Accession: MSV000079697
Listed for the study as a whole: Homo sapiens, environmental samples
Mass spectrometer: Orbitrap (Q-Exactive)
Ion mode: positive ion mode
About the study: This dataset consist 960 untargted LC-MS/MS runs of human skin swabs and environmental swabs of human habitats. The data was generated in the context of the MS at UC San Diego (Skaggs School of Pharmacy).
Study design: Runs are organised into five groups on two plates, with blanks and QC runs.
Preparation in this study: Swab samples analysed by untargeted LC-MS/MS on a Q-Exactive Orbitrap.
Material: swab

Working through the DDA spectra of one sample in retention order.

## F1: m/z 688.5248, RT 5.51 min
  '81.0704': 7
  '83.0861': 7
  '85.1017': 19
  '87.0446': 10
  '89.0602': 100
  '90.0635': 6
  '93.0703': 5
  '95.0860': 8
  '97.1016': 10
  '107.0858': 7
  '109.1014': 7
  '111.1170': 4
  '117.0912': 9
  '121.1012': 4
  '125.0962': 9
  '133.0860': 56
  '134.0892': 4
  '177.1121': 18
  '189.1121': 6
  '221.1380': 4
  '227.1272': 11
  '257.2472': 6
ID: Main product ions: 133.0860 C6H13O3+, 89.0602 C4H9O2+. Ion C34H74NO12+, likely [M+NH4]+ of C34H70O12; structure open. Class: Organooxygen compounds.
Chance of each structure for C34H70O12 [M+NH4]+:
  CCCCCCCCCCCCOCCOCCOCCOCCOCCOCCOCCOCCOCCOCCOCCO: 50%
  other: 50%

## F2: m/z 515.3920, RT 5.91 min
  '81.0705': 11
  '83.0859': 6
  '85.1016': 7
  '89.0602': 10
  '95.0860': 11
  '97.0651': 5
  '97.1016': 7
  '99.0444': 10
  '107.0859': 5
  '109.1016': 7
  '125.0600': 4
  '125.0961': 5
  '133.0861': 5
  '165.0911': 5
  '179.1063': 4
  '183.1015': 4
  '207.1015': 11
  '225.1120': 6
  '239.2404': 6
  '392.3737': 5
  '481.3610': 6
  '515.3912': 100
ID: Ion C27H56NaO7+, likely [M+Na]+ of C27H56O7; structure open. Class: Organooxygen compounds. This ion alone may not settle the call.

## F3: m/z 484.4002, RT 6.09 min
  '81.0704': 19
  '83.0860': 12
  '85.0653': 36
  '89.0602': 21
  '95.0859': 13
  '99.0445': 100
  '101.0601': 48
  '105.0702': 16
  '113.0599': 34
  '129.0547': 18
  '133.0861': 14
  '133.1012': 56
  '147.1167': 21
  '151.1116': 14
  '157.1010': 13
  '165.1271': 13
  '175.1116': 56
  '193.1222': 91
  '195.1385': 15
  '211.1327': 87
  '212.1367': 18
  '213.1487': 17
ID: Ion C28H54NO5+, likely [M+NH4]+ of C28H50O5; structure open.

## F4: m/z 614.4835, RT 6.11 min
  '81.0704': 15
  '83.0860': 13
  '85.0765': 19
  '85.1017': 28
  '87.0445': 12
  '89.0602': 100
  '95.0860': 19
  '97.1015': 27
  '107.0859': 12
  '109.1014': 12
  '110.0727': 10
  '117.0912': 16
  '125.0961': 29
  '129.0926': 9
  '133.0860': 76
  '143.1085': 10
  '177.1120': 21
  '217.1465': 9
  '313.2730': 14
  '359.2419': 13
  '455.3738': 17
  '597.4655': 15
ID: Peaks explained: 133.0860 C6H13O3+, 89.0602 C4H9O2+, 85.1017 C6H13+. Ion C31H68NO10+, likely [M+NH4]+ of C31H64O10; structure open. Class: Organooxygen compounds.
Chance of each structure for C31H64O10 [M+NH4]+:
  CCCCCCCCCCCCCOCCOCCOCCOCCOCCOCCOCCOCCOCCO: 42%
  CC(C)CCCCCCCCCCOCCOCCOCCOCCOCCOCCOCCOCCOCCO: 11%
  other: 47%
